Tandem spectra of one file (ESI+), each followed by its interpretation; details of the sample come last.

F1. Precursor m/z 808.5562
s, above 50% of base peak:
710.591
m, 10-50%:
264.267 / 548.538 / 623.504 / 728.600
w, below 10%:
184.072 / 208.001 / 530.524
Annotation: Likely formula C42H81NO11S ([M+H]+, ion C42H82NO11S+). Class: Sphingolipids. Confidence 0.97. tR 331 s.
Peak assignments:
m/z 264.267 C18H34N+
m/z 548.538 C36H70NO2+
m/z 710.591 C42H80NO7+ (H2O4S lost)
m/z 728.600 C42H82NO8+ (SO3 lost)
Ranked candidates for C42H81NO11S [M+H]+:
23% CCCCCCCCCCCCCC=CC(O)C(COC1OC(CO)C(OS(=O)(=O)O)C(O)C1O)NC(=O)CCCCCCCCCCCCCCCCC
4% CCCCCC=CC(O)C(COC1OC(CO)C(O)C(OSOOO)C1O)NC(=O)CCCCCCCCCCCCCCCCCCCCCCCCC
73% other

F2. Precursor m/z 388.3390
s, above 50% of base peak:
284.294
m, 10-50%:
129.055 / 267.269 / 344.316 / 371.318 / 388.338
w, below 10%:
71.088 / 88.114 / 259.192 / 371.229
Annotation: The ion is C22H46NO4+. Class: Fatty Acyls. Confidence 0.97. tR 329 s.
Peak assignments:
m/z 129.055 C6H9O3+
m/z 267.269 C18H35O+
m/z 284.294 C18H38NO+
m/z 344.316 C20H42NO3+ (C2H4O lost)
m/z 388.338 precursor

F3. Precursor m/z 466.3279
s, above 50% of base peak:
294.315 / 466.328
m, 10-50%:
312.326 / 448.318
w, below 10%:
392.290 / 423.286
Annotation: The ion is C23H49NO6P+. Confidence 1.00. tR 170 s.
Peak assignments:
m/z 294.315 C20H40N+
m/z 312.326 C20H42NO+
m/z 392.290 C20H43NO4P+ (C3H6O2 lost)
m/z 423.286 C21H44O6P+ (C2H5N lost)
m/z 448.318 C23H47NO5P+ (H2O lost)
m/z 466.328 precursor

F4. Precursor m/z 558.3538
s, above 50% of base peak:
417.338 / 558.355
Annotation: Level 3: LPE 24:4 | C29H52NO7P | [M+H]+. The chain is known only by its carbons and double bonds. tR 143 s.
Peak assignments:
m/z 417.338 C27H45O3+
m/z 558.355 precursor

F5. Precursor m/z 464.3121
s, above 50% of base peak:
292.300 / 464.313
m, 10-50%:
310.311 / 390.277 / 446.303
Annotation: The ion is C23H47NO6P+. Confidence 1.00. tR 129 s.
Peak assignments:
m/z 292.300 C20H38N+
m/z 310.311 C20H40NO+
m/z 390.277 C20H41NO4P+ (C3H6O2 lost)
m/z 446.303 C23H45NO5P+ (H2O lost)
m/z 464.313 precursor

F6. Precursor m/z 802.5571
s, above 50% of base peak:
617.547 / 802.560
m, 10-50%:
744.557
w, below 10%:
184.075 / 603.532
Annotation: PS 37:2, C43H80NO10P, [M+H]+; phosphatidylserine by its class-specific fragments. Only the total of carbons and double bonds is known. tR 364 s.
Peak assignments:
m/z 603.532 C39H71O4+
m/z 617.547 C40H73O4+
m/z 744.557 C41H79NO8P+ (C2H2O2 lost)
m/z 802.560 precursor

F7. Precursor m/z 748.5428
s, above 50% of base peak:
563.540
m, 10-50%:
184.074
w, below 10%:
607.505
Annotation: Likely formula C40H78NO9P ([M+H]+, ion C40H79NO9P+). Confidence 0.98. tR 361 s.
Peak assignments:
m/z 184.074 C5H15NO4P+
m/z 563.540 C37H71O3+
m/z 607.505 C34H72O6P+

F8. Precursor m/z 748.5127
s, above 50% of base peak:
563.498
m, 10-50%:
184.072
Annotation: Likely formula C39H74NO10P ([M+H]+, ion C39H75NO10P+). Confidence 0.98. tR 323 s.
Peak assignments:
m/z 184.072 C5H15NO4P+

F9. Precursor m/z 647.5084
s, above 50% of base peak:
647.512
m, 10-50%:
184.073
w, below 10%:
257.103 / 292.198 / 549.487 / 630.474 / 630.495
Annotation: Lipid: SM 30:1;O2 (C35H71N2O6P, [M+H]+). Only the total of carbons and double bonds is known. tR 267 s.
Peak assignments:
m/z 184.073 C5H15NO4P+
m/z 647.512 precursor

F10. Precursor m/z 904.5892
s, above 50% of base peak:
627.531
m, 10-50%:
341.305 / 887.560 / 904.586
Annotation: Fragments are those of a phosphatidylinositol. Mass fits PI 38:4, C47H83O13P, as [M+NH4]+. tR 341 s.
Peak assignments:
m/z 341.305 C21H41O3+
m/z 887.560 C47H84O13P+ (NH3 lost)
m/z 904.586 precursor

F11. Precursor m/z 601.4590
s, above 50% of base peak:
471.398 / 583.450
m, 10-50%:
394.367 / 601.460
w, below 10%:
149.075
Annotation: Likely formula C33H64N2O5S ([M+H]+, ion C33H65N2O5S+). Confidence 0.99. tR 345 s.
Peak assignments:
m/z 149.075 C5H13N2OS+
m/z 394.367 C25H48NO2+
m/z 471.398 C27H55N2O2S+
m/z 583.450 C33H63N2O4S+ (H2O lost)
m/z 601.460 precursor
Ranked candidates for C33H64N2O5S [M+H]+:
19% CCCCCCCCCCCCCCCCCCCCCC(=O)SCCNC(=O)CCNC(=O)C(O)C(C)(C)CO (in silico)
81% other

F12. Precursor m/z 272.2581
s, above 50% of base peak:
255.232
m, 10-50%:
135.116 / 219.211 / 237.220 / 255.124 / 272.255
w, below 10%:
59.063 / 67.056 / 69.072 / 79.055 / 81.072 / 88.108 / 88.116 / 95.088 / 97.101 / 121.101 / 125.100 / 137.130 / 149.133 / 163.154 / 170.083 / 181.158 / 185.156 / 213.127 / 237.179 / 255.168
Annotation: The ion is C16H34NO2+. Confidence 1.00. tR 142 s.
Peak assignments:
m/z 79.055 C6H7+
m/z 97.101 C7H13+
m/z 121.101 C9H13+
m/z 135.116 C10H15+
m/z 149.133 C11H17+
m/z 219.211 C16H27+ (2 H2O + NH3 lost)
m/z 237.220 C16H29O+ (H2O + NH3 lost)
m/z 255.232 C16H31O2+ (NH3 lost)

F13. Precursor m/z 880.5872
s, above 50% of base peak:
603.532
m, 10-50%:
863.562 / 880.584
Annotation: Likely formula C45H83O13P ([M+NH4]+, ion C45H87NO13P+). Class: Glycerophospholipids. Confidence 1.00. tR 343 s.
Peak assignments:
m/z 603.532 C39H71O4+
m/z 863.562 C45H84O13P+ (NH3 lost)
m/z 880.584 precursor

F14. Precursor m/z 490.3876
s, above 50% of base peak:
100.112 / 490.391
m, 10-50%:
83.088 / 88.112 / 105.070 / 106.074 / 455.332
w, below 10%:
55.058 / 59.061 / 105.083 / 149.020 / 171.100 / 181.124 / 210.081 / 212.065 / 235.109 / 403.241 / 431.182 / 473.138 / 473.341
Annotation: The ion is C30H52NO4+. Confidence 0.97. tR 89 s.
Peak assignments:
m/z 88.112 C5H14N+
m/z 100.112 C6H14N+
m/z 105.070 C8H9+
m/z 490.391 precursor
Ranked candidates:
20% Maslinic acid, CC1(C)CCC2(C(=O)O)CCC3(C)C(=CCC4C5(C)CC(O)C(O)C(C)(C)C5CCC43C)C2C1 as [M+NH4]+
9% CC(CCC(=O)NC1CCCCC1)C1CCC2C3C(O)CC4CC(O)CCC4(C)C3CC(O)C12C as [M+H]+
9% Hederagenin, CC1(C)CCC2(C(=O)O)CCC3(C)C(=CCC4C5(C)CCC(O)C(C)(CO)C5CCC43C)C2C1 as [M+NH4]+
62% other

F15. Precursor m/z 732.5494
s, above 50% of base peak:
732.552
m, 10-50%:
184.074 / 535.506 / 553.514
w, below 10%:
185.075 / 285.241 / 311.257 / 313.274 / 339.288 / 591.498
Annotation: phosphatidylcholine; PC 32:1; C40H78NO8P; [M+H]+. Only the total of carbons and double bonds is known. tR 333 s.
Peak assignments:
m/z 184.074 C5H15NO4P+
m/z 285.241 C17H33O3+
m/z 311.257 C19H35O3+
m/z 313.274 C19H37O3+
m/z 339.288 C21H39O3+
m/z 535.506 C35H67O3+
m/z 591.498 C37H67O5+
m/z 732.552 precursor

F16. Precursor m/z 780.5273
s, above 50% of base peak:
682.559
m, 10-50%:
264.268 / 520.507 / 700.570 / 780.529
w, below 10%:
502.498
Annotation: Likely formula C40H77NO11S ([M+H]+, ion C40H78NO11S+). Confidence 0.97. tR 290 s.
Peak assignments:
m/z 264.268 C18H34N+
m/z 502.498 C34H64NO+
m/z 520.507 C34H66NO2+
m/z 682.559 C40H76NO7+ (H2O4S lost)
m/z 700.570 C40H78NO8+ (SO3 lost)
m/z 780.529 precursor

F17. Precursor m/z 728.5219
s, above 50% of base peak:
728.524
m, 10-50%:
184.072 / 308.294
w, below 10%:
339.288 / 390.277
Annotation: [M+H]+ of PC 32:3, C40H74NO8P (rule-based lipid annotation). Only the total of carbons and double bonds is known. tR 338 s.
Peak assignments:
m/z 184.072 C5H15NO4P+
m/z 308.294 C20H38NO+
m/z 339.288 C21H39O3+
m/z 728.524 precursor

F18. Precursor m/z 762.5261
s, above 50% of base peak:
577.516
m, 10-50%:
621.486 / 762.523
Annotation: The ion is C40H77NO10P+. Confidence 1.00. tR 341 s.
Peak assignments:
m/z 577.516 C37H69O4+
m/z 621.486 C34H70O7P+
m/z 762.523 precursor

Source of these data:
Run type: pooled QC
Project: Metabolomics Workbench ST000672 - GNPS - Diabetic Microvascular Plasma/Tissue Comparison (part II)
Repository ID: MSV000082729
